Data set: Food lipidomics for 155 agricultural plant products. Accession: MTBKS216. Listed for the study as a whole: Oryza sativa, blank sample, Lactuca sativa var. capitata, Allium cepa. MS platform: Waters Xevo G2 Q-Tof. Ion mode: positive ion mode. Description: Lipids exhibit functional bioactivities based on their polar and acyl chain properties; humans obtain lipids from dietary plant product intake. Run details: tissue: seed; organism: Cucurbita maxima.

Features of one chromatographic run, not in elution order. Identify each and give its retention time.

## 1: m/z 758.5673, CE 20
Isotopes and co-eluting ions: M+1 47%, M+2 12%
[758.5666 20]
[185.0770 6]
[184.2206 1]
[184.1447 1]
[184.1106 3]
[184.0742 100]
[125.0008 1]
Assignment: [M+H]+ of PC 34:2, C42H80NO8P (rule-based lipid annotation). Eluted at 254 s.
Peaks: 184.0742: C5H15NO4P+ | 758.5666: C42H81NO8P+ (precursor)

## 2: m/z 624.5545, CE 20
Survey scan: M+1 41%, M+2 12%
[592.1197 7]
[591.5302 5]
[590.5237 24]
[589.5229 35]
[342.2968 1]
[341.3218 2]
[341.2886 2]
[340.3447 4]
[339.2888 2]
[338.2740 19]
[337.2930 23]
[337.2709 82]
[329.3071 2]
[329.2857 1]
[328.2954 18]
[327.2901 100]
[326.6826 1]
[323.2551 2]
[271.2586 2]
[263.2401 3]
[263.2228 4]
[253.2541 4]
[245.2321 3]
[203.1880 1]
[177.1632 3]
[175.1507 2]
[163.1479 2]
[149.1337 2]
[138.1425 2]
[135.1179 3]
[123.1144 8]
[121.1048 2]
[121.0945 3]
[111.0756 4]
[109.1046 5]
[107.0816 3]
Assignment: Fragments are those of a diacylglycerol. Mass fits DG 17:0_18:2, C38H70O5, as [M+NH4]+. Chain lengths come from the fragments; sn-positions and double-bond positions are open. Eluted at 331 s.
Peaks: 327.2901: C20H39O3+ | 589.5229: C38H69O4+ loss of H2O + NH3 | 590.5237: C38H70O4+•

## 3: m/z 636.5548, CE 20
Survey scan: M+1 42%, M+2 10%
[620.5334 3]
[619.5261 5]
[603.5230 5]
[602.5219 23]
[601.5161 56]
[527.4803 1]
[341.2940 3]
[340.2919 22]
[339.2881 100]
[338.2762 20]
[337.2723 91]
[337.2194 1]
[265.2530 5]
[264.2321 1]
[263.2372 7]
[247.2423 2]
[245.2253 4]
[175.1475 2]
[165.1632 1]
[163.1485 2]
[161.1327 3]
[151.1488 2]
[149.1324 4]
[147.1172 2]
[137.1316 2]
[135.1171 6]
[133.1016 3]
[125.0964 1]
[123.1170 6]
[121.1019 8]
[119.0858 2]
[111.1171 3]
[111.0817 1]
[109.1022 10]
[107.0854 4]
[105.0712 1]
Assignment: Lipid: DG 18:1_18:2 (C39H70O5, [M+NH4]+). Eluted at 320 s.
Peaks: 109.1022: C8H13+ | 121.1019: C9H13+ | 123.1170: C9H15+ | 135.1171: C10H15+ | 149.1324: C11H17+ | 245.2253: C18H29+ | 263.2372: C18H31O+ | 265.2530: C18H33O+ | 337.2723: C21H37O3+ | 339.2881: C21H39O3+ | 601.5161: C39H69O4+ loss of H2O + NH3 | 619.5261: C39H71O5+ loss of NH3

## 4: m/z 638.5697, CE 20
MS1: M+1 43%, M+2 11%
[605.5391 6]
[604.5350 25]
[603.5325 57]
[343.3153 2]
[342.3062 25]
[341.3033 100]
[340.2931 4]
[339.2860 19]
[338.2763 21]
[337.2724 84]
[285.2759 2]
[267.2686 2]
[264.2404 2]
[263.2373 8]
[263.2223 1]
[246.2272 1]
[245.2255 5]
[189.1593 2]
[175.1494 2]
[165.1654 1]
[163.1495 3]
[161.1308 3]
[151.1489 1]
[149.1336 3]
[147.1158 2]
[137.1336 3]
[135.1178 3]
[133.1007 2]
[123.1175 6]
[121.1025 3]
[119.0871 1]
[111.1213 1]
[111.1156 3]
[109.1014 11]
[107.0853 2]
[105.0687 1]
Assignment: Lipid: DG 18:0_18:2 (C39H72O5, [M+NH4]+). Eluted at 345 s.
Peaks: 109.1014: C8H13+ | 123.1175: C9H15+ | 245.2255: C18H29+ | 263.2373: C18H31O+ | 337.2724: C21H37O3+ | 341.3033: C21H41O3+ | 603.5325: C39H71O4+ loss of H2O + NH3

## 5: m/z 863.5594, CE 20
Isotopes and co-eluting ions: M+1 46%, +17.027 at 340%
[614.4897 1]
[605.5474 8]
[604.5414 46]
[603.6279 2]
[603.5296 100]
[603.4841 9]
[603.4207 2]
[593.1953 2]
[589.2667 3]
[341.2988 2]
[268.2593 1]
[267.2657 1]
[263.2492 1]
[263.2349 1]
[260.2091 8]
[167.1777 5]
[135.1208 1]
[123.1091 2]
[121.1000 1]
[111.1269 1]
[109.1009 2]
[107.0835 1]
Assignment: C45H84O13P+; most likely C45H83O13P as [M+H]+. No structure assigned. Eluted at 250 s.
Peaks: 603.4841: C34H67O8+ | 604.5414: C39H72O4+•

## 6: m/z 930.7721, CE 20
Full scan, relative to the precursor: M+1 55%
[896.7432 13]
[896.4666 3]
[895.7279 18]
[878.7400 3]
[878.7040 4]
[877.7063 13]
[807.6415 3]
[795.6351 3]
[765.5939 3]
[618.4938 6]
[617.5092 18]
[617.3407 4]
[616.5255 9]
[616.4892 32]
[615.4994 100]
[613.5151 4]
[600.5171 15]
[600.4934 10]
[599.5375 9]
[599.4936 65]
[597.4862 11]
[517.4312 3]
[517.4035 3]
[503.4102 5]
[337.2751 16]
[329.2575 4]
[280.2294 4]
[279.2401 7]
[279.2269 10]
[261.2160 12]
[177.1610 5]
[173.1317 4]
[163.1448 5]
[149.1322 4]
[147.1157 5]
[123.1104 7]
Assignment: Composition C57H104NO8+; not identified further. Eluted at 345 s.
Peaks: 147.1157: C11H15+ | 337.2751: C21H37O3+ | 503.4102: C32H55O4+ | 597.4862: C39H65O4+ | 599.4936: C38H65NO4+• | 599.5375: C40H71O3+ | 600.5171: C35H70NO6+ | 615.4994: C39H67O5+ | 618.4938: C34H68NO8+ | 896.7432: C57H100O7+•

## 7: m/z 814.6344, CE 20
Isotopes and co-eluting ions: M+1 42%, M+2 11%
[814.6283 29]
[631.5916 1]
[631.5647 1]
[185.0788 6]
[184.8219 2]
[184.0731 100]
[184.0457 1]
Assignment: PC 38:2, C46H88NO8P, [M+H]+; phosphatidylcholine by its class-specific fragments. Eluted at 307 s.
Peaks: 184.0731: C5H15NO4P+ | 814.6283: C46H89NO8P+ (precursor)

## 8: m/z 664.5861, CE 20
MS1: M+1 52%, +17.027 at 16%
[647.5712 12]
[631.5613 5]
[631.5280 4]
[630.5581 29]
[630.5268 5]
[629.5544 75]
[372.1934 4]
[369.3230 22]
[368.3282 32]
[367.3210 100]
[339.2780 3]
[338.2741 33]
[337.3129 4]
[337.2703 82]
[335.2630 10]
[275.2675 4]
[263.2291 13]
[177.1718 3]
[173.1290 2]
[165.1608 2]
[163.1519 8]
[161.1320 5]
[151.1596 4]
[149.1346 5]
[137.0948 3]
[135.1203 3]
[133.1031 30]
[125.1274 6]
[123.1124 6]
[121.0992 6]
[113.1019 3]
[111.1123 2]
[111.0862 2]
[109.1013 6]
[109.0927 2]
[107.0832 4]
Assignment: Composition C41H78NO5+; not identified further. Eluted at 349 s.
Peaks: 109.1013: C8H13+ | 161.1320: C12H17+ | 335.2630: C24H33N+• | 367.3210: C23H43O3+ | 629.5544: C41H73O4+ loss of H2O + NH3

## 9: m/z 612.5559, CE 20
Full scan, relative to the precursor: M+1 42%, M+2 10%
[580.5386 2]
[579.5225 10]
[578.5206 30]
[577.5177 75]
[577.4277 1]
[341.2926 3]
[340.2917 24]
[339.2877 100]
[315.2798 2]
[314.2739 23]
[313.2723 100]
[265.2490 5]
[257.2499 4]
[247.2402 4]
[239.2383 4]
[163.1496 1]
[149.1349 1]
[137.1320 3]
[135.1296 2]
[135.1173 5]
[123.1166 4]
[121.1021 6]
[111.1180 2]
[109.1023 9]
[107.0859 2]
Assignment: Fragments are those of a diacylglycerol. Mass fits DG 16:0_18:1, C37H70O5, as [M+NH4]+. Eluted at 336 s.
Peaks: 109.1023: C8H13+ | 121.1021: C9H13+ | 135.1173: C10H15+ | 313.2723: C19H37O3+ | 339.2877: C21H39O3+ | 577.5177: C37H69O4+ loss of H2O + NH3

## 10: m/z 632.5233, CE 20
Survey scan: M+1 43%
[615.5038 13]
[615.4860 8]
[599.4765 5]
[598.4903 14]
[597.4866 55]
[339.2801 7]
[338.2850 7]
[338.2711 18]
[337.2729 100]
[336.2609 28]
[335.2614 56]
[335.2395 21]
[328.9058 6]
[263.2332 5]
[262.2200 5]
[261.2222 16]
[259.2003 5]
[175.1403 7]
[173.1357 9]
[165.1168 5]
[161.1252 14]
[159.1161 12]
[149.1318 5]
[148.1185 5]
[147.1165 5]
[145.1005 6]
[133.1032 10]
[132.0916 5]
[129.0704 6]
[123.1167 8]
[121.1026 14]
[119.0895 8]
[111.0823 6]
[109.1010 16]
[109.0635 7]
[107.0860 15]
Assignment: Composition C39H70NO5+; not identified further. Eluted at 283 s.
Peaks: 107.0860: C8H11+ | 109.1010: C8H13+ | 123.1167: C9H15+ | 129.0704: C10H9+ | 145.1005: C11H13+ | 147.1165: C11H15+ | 149.1318: C11H17+ | 159.1161: C12H15+ | 261.2222: C18H29O+ | 335.2395: C24H31O+ | 335.2614: C24H33N+• | 337.2729: C21H37O3+ | 338.2711: C20H36NO3+ | 338.2850: C24H36N+ | 597.4866: C39H65O4+ loss of H2O + NH3

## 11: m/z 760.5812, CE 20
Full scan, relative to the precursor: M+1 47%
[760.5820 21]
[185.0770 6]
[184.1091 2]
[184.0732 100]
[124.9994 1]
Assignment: C42H83NO8P+; most likely C42H82NO8P as [M+H]+. No structure assigned. Eluted at 270 s.
Peaks: 184.0732: C5H15NO4P+ | 760.5820: C42H83NO8P+ (precursor)
